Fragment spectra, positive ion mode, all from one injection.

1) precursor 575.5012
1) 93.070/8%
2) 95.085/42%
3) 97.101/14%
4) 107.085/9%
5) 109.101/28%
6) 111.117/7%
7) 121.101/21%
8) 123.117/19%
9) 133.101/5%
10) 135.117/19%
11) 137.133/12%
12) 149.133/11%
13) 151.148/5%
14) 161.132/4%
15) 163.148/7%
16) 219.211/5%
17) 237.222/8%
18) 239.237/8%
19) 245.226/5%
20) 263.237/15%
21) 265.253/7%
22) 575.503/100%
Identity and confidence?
Composition C37H67O4+; not identified further. Class: Glycerolipids. Retention time: 1623 s.
Fragment ions: 93.070 C7H9+ | 95.085 C7H11+ | 97.101 C7H13+ | 107.085 C8H11+ | 109.101 C8H13+ | 111.117 C8H15+ | 121.101 C9H13+ | 123.117 C9H15+ | 133.101 C10H13+ | 135.117 C10H15+ | 137.133 C10H17+ | 149.133 C11H17+ | 151.148 C11H19+ | 161.132 C12H17+ | 163.148 C12H19+ | 219.211 C16H27+ | 237.222 C16H29O+ | 239.237 C16H31O+ | 245.226 C18H29+ | 263.237 C18H31O+ | 265.253 C18H33O+ | 575.503 C37H67O4+ (precursor)

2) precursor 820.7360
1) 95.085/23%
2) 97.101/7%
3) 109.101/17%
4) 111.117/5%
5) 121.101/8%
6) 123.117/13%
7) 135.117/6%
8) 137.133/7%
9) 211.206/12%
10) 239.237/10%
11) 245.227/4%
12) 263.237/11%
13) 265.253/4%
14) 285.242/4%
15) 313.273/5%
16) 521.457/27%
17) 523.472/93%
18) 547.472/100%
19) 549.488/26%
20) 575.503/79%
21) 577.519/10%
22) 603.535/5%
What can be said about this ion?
[M+NH4]+ of TG 48:2, C51H94O6 (rule-based lipid annotation). Retention time: 1626 s.
Fragment ions: 95.085 C7H11+ | 97.101 C7H13+ | 109.101 C8H13+ | 111.117 C8H15+ | 121.101 C9H13+ | 123.117 C9H15+ | 135.117 C10H15+ | 137.133 C10H17+ | 211.206 C14H27O+ | 239.237 C16H31O+ | 245.227 C18H29+ | 263.237 C18H31O+ | 313.273 C19H37O3+ | 521.457 C33H61O4+ | 523.472 C33H63O4+ | 547.472 C35H63O4+ | 549.488 C35H65O4+ | 575.503 C37H67O4+ | 577.519 C37H69O4+ | 603.535 C39H71O4+

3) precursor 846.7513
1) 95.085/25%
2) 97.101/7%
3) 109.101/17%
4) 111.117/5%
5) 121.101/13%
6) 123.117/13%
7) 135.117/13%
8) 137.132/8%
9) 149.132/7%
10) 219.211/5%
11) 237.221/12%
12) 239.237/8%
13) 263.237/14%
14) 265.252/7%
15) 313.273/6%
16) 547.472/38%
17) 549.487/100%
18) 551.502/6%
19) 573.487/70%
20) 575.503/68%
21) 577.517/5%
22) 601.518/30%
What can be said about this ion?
[M+NH4]+ of TG 50:3, C53H96O6 (rule-based lipid annotation). Only the total of carbons and double bonds is known. Retention time: 1628 s.
Fragment ions: 95.085 C7H11+ | 97.101 C7H13+ | 109.101 C8H13+ | 111.117 C8H15+ | 121.101 C9H13+ | 123.117 C9H15+ | 135.117 C10H15+ | 137.132 C10H17+ | 149.132 C11H17+ | 219.211 C16H27+ | 237.221 C16H29O+ | 239.237 C16H31O+ | 263.237 C18H31O+ | 265.252 C18H33O+ | 313.273 C19H37O3+ | 547.472 C35H63O4+ | 549.487 C35H65O4+ | 551.502 C35H67O4+ | 573.487 C37H65O4+ | 575.503 C37H67O4+ | 577.517 C37H69O4+ | 601.518 C39H69O4+

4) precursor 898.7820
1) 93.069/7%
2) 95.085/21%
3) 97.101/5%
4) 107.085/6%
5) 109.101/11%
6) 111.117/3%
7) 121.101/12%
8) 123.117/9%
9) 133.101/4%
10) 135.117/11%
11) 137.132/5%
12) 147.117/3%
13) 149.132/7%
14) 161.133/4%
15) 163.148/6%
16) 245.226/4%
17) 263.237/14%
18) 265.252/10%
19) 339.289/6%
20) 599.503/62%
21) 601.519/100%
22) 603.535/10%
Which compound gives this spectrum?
triacylglycerol; TG 54:5; C57H100O6; [M+NH4]+. Retention time: 1631 s.
Fragment ions: 93.069 C7H9+ | 95.085 C7H11+ | 97.101 C7H13+ | 107.085 C8H11+ | 109.101 C8H13+ | 121.101 C9H13+ | 123.117 C9H15+ | 135.117 C10H15+ | 137.132 C10H17+ | 149.132 C11H17+ | 163.148 C12H19+ | 263.237 C18H31O+ | 265.252 C18H33O+ | 339.289 C21H39O3+ | 599.503 C39H67O4+ | 601.519 C39H69O4+ | 603.535 C39H71O4+

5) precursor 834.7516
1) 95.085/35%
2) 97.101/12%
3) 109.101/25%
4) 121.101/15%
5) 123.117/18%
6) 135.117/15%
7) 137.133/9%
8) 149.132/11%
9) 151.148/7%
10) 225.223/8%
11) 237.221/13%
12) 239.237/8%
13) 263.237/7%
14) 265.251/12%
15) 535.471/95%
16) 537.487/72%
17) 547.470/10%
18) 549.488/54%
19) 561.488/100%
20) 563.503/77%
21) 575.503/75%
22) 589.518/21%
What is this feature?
Lipid: TG 49:2 (C52H96O6, [M+NH4]+). Retention time: 1635 s.
Fragment ions: 95.085 C7H11+ | 97.101 C7H13+ | 109.101 C8H13+ | 121.101 C9H13+ | 123.117 C9H15+ | 135.117 C10H15+ | 137.133 C10H17+ | 149.132 C11H17+ | 151.148 C11H19+ | 237.221 C16H29O+ | 239.237 C16H31O+ | 263.237 C18H31O+ | 265.251 C18H33O+ | 535.471 C34H63O4+ | 537.487 C34H65O4+ | 547.470 C35H63O4+ | 549.488 C35H65O4+ | 561.488 C36H65O4+ | 563.503 C36H67O4+ | 575.503 C37H67O4+ | 589.518 C38H69O4+

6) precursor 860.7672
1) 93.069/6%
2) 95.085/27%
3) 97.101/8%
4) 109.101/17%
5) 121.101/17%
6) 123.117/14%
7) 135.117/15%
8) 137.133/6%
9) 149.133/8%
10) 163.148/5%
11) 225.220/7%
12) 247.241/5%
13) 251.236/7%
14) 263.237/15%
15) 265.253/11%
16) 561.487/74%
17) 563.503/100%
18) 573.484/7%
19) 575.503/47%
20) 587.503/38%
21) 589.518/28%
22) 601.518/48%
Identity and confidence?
Lipid: TG 51:3 (C54H98O6, [M+NH4]+). Sum composition; the individual chains are not resolved. Retention time: 1636 s.
Fragment ions: 93.069 C7H9+ | 95.085 C7H11+ | 97.101 C7H13+ | 109.101 C8H13+ | 121.101 C9H13+ | 123.117 C9H15+ | 135.117 C10H15+ | 137.133 C10H17+ | 149.133 C11H17+ | 163.148 C12H19+ | 225.220 C15H29O+ | 247.241 C18H31+ | 263.237 C18H31O+ | 265.253 C18H33O+ | 561.487 C36H65O4+ | 563.503 C36H67O4+ | 575.503 C37H67O4+ | 587.503 C38H67O4+ | 589.518 C38H69O4+ | 601.518 C39H69O4+

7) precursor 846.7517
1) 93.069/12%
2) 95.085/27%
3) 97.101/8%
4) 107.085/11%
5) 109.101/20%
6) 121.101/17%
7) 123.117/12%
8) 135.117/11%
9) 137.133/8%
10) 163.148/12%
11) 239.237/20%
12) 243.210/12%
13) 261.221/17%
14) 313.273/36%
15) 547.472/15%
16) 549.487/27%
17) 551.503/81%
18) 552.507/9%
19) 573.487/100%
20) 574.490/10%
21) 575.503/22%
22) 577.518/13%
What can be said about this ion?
Level 3: TG 50:3 | C53H96O6 | [M+NH4]+. Retention time: 1637 s.
Fragment ions: 93.069 C7H9+ | 95.085 C7H11+ | 97.101 C7H13+ | 107.085 C8H11+ | 109.101 C8H13+ | 121.101 C9H13+ | 123.117 C9H15+ | 135.117 C10H15+ | 137.133 C10H17+ | 163.148 C12H19+ | 239.237 C16H31O+ | 243.210 C18H27+ | 261.221 C18H29O+ | 313.273 C19H37O3+ | 547.472 C35H63O4+ | 549.487 C35H65O4+ | 551.503 C35H67O4+ | 573.487 C37H65O4+ | 575.503 C37H67O4+ | 577.518 C37H69O4+

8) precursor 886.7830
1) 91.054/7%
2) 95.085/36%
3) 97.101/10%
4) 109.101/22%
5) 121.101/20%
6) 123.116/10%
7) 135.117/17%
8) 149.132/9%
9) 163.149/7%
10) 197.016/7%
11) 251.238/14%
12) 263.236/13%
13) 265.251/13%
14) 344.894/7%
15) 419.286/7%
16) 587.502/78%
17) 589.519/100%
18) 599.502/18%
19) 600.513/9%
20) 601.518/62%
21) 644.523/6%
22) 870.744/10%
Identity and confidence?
[M+NH4]+ of TG 53:4, C56H100O6 (rule-based lipid annotation). Sum composition; the individual chains are not resolved. Retention time: 1638 s.
Fragment ions: 91.054 C7H7+ | 95.085 C7H11+ | 97.101 C7H13+ | 109.101 C8H13+ | 121.101 C9H13+ | 123.116 C9H15+ | 135.117 C10H15+ | 149.132 C11H17+ | 163.149 C12H19+ | 263.236 C18H31O+ | 587.502 C38H67O4+ | 589.519 C38H69O4+ | 599.502 C39H67O4+ | 601.518 C39H69O4+ | 644.523 C40H70NO5+

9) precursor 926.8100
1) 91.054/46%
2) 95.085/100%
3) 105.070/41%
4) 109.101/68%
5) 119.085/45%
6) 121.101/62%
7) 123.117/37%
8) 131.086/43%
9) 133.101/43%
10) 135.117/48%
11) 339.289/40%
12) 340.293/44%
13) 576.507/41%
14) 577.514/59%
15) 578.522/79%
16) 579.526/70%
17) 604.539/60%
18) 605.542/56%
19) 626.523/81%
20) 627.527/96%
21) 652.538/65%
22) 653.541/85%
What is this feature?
C59H104O6, [M+NH4]+: TG 56:5 or an isomer (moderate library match). Only the total of carbons and double bonds is known. Retention time: 1642 s.
Fragment ions: 91.054 C7H7+ | 95.085 C7H11+ | 105.070 C8H9+ | 109.101 C8H13+ | 119.085 C9H11+ | 121.101 C9H13+ | 123.117 C9H15+ | 131.086 C10H11+ | 133.101 C10H13+ | 135.117 C10H15+ | 339.289 C21H39O3+

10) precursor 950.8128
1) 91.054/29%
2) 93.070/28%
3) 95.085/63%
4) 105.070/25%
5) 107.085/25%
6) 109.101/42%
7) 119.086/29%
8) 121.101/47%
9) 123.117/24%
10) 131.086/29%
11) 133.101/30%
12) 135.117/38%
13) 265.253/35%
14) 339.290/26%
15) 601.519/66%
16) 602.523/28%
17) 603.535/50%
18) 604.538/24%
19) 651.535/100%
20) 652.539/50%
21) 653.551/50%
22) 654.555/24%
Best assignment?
[M+NH4]+ of TG 58:7, C61H104O6 (rule-based lipid annotation). Retention time: 1643 s.
Fragment ions: 91.054 C7H7+ | 93.070 C7H9+ | 95.085 C7H11+ | 105.070 C8H9+ | 107.085 C8H11+ | 109.101 C8H13+ | 119.086 C9H11+ | 121.101 C9H13+ | 123.117 C9H15+ | 131.086 C10H11+ | 133.101 C10H13+ | 135.117 C10H15+ | 265.253 C18H33O+ | 339.290 C21H39O3+ | 601.519 C39H69O4+ | 603.535 C39H71O4+ | 651.535 C43H71O4+ | 653.551 C43H73O4+

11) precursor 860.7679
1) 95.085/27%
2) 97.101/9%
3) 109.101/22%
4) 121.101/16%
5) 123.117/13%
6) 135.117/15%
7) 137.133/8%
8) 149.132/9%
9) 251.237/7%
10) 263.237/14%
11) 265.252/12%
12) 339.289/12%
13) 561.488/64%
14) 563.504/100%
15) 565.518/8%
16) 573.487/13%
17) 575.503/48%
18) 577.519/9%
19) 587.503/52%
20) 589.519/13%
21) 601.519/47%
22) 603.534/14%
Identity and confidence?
Level 3: TG 51:3 | C54H98O6 | [M+NH4]+. Retention time: 1645 s.
Fragment ions: 95.085 C7H11+ | 97.101 C7H13+ | 109.101 C8H13+ | 121.101 C9H13+ | 123.117 C9H15+ | 135.117 C10H15+ | 137.133 C10H17+ | 149.132 C11H17+ | 251.237 C17H31O+ | 263.237 C18H31O+ | 265.252 C18H33O+ | 339.289 C21H39O3+ | 561.488 C36H65O4+ | 563.504 C36H67O4+ | 565.518 C36H69O4+ | 573.487 C37H65O4+ | 575.503 C37H67O4+ | 577.519 C37H69O4+ | 587.503 C38H67O4+ | 589.519 C38H69O4+ | 601.519 C39H69O4+ | 603.534 C39H71O4+

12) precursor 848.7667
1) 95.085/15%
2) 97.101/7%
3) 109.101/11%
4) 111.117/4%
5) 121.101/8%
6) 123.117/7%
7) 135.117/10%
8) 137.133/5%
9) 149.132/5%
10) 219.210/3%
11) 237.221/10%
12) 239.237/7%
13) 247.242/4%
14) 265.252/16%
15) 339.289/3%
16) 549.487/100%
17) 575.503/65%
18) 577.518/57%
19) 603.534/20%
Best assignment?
triacylglycerol; TG 50:2; C53H98O6; [M+NH4]+. Retention time: 1645 s.
Fragment ions: 95.085 C7H11+ | 97.101 C7H13+ | 109.101 C8H13+ | 111.117 C8H15+ | 121.101 C9H13+ | 123.117 C9H15+ | 135.117 C10H15+ | 137.133 C10H17+ | 149.132 C11H17+ | 237.221 C16H29O+ | 239.237 C16H31O+ | 247.242 C18H31+ | 265.252 C18H33O+ | 549.487 C35H65O4+ | 575.503 C37H67O4+ | 577.518 C37H69O4+ | 603.534 C39H71O4+

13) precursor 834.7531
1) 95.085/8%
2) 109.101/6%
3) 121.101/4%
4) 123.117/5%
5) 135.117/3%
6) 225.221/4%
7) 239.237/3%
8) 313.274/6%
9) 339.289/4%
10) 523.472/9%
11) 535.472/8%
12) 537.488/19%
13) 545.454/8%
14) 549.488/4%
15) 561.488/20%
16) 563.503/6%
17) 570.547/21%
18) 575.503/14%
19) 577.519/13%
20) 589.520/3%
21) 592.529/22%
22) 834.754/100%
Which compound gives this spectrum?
Composition C52H100NO6+; not identified further. Class: Glycerolipids. Retention time: 1646 s.
Fragment ions: 95.085 C7H11+ | 109.101 C8H13+ | 121.101 C9H13+ | 123.117 C9H15+ | 135.117 C10H15+ | 225.221 C15H29O+ | 239.237 C16H31O+ | 313.274 C19H37O3+ | 339.289 C21H39O3+ | 523.472 C33H63O4+ | 535.472 C34H63O4+ | 537.488 C34H65O4+ | 549.488 C35H65O4+ | 561.488 C36H65O4+ | 563.503 C36H67O4+ | 570.547 C35H72NO4+ | 575.503 C37H67O4+ | 577.519 C37H69O4+ | 589.520 C38H69O4+ | 592.529 C37H70NO4+ | 834.754 C52H100NO6+ (precursor)

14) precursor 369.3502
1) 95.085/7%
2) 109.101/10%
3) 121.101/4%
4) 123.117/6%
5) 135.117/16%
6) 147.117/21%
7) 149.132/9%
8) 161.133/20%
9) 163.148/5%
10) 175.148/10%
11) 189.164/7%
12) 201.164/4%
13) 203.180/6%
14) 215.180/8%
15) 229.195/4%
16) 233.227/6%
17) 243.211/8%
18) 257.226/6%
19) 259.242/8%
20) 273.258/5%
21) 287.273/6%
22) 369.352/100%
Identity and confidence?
Composition C27H45+; not identified further. Retention time: 1648 s.
Fragment ions: 95.085 C7H11+ | 109.101 C8H13+ | 121.101 C9H13+ | 123.117 C9H15+ | 135.117 C10H15+ | 147.117 C11H15+ | 149.132 C11H17+ | 161.133 C12H17+ | 163.148 C12H19+ | 175.148 C13H19+ | 189.164 C14H21+ | 201.164 C15H21+ | 203.180 C15H23+ | 215.180 C16H23+ | 229.195 C17H25+ | 233.227 C17H29+ | 243.211 C18H27+ | 257.226 C19H29+ | 259.242 C19H31+ | 273.258 C20H33+ loss of C7H12 | 287.273 C21H35+ loss of C6H10 | 369.352 C27H45+ (precursor)

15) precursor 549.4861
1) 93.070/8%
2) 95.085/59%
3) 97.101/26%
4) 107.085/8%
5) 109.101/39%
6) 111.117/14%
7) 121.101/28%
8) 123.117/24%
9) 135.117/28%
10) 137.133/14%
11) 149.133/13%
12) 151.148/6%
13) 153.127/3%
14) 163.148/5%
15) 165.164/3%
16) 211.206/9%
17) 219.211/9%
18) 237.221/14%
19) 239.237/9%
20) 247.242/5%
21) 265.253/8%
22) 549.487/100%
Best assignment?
Composition C35H65O4+; not identified further. Retention time: 1650 s.
Fragment ions: 93.070 C7H9+ | 95.085 C7H11+ | 97.101 C7H13+ | 107.085 C8H11+ | 109.101 C8H13+ | 111.117 C8H15+ | 121.101 C9H13+ | 123.117 C9H15+ | 135.117 C10H15+ | 137.133 C10H17+ | 149.133 C11H17+ | 151.148 C11H19+ | 153.127 C10H17O+ | 163.148 C12H19+ | 165.164 C12H21+ | 211.206 C14H27O+ | 219.211 C16H27+ | 237.221 C16H29O+ | 239.237 C16H31O+ | 247.242 C18H31+ | 265.253 C18H33O+ | 549.487 C35H65O4+ (precursor)

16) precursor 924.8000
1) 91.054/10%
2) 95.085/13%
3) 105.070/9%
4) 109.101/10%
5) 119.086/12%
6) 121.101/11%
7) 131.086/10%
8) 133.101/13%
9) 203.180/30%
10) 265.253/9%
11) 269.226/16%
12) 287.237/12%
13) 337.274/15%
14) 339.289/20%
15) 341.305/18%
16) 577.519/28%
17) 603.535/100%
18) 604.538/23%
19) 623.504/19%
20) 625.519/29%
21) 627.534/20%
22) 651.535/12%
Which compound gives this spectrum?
Level 3: TG 56:6 | C59H102O6 | [M+NH4]+. Retention time: 1651 s.
Fragment ions: 91.054 C7H7+ | 95.085 C7H11+ | 105.070 C8H9+ | 109.101 C8H13+ | 119.086 C9H11+ | 121.101 C9H13+ | 131.086 C10H11+ | 133.101 C10H13+ | 203.180 C15H23+ | 265.253 C18H33O+ | 269.226 C20H29+ | 287.237 C20H31O+ | 337.274 C21H37O3+ | 339.289 C21H39O3+ | 341.305 C21H41O3+ | 577.519 C37H69O4+ | 603.535 C39H71O4+ | 623.504 C41H67O4+ | 625.519 C41H69O4+ | 627.534 C41H71O4+ | 651.535 C43H71O4+

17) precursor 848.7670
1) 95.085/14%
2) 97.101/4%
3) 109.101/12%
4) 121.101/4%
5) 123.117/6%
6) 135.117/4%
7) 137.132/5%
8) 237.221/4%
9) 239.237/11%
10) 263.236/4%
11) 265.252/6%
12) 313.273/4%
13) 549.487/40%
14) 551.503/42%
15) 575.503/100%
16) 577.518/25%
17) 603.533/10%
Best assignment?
triacylglycerol; TG 50:2; C53H98O6; [M+NH4]+. Retention time: 1653 s.
Fragment ions: 95.085 C7H11+ | 109.101 C8H13+ | 121.101 C9H13+ | 123.117 C9H15+ | 137.132 C10H17+ | 237.221 C16H29O+ | 239.237 C16H31O+ | 265.252 C18H33O+ | 313.273 C19H37O3+ | 549.487 C35H65O4+ | 551.503 C35H67O4+ | 575.503 C37H67O4+ | 577.518 C37H69O4+ | 603.533 C39H71O4+

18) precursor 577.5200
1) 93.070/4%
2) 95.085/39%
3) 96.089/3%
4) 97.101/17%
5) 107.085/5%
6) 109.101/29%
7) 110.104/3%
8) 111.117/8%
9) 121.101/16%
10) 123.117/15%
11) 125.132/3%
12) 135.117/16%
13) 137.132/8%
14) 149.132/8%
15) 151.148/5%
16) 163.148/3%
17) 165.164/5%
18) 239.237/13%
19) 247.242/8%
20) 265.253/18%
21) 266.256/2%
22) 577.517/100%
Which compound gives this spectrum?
Ion C37H69O4+, likely [M+H-H2O]+ of C37H70O5; structure open. Class: Glycerolipids. Retention time: 1654 s.
Fragment ions: 93.070 C7H9+ | 95.085 C7H11+ | 97.101 C7H13+ | 107.085 C8H11+ | 109.101 C8H13+ | 111.117 C8H15+ | 121.101 C9H13+ | 123.117 C9H15+ | 125.132 C9H17+ | 135.117 C10H15+ | 137.132 C10H17+ | 149.132 C11H17+ | 151.148 C11H19+ | 163.148 C12H19+ | 165.164 C12H21+ | 239.237 C16H31O+ | 247.242 C18H31+ | 265.253 C18H33O+ | 577.517 C37H69O4+ (precursor)

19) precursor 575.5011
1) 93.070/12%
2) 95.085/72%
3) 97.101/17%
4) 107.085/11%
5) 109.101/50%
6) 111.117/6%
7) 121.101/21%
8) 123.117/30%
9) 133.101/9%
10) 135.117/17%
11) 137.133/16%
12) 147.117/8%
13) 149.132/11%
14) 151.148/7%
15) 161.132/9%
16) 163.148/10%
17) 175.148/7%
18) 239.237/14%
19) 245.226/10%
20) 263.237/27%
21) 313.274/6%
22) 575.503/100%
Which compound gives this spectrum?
Composition C37H67O4+; not identified further. Class: Glycerolipids. Retention time: 1660 s.
Fragment ions: 93.070 C7H9+ | 95.085 C7H11+ | 97.101 C7H13+ | 107.085 C8H11+ | 109.101 C8H13+ | 111.117 C8H15+ | 121.101 C9H13+ | 123.117 C9H15+ | 133.101 C10H13+ | 135.117 C10H15+ | 137.133 C10H17+ | 147.117 C11H15+ | 149.132 C11H17+ | 151.148 C11H19+ | 161.132 C12H17+ | 163.148 C12H19+ | 175.148 C13H19+ | 239.237 C16H31O+ | 245.226 C18H29+ | 263.237 C18H31O+ | 313.274 C19H37O3+ | 575.503 C37H67O4+ (precursor)

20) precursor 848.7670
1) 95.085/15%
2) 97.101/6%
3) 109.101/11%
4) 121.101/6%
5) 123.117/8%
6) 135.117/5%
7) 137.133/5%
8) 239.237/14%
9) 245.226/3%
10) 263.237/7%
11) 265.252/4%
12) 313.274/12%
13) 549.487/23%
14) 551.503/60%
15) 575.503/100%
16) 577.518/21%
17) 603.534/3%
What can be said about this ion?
triacylglycerol; TG 50:2; C53H98O6; [M+NH4]+. Retention time: 1662 s.
Fragment ions: 95.085 C7H11+ | 97.101 C7H13+ | 109.101 C8H13+ | 121.101 C9H13+ | 123.117 C9H15+ | 135.117 C10H15+ | 137.133 C10H17+ | 239.237 C16H31O+ | 263.237 C18H31O+ | 313.274 C19H37O3+ | 549.487 C35H65O4+ | 551.503 C35H67O4+ | 575.503 C37H67O4+ | 577.518 C37H69O4+

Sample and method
Acquired on: LTQ Velos ETD
Sample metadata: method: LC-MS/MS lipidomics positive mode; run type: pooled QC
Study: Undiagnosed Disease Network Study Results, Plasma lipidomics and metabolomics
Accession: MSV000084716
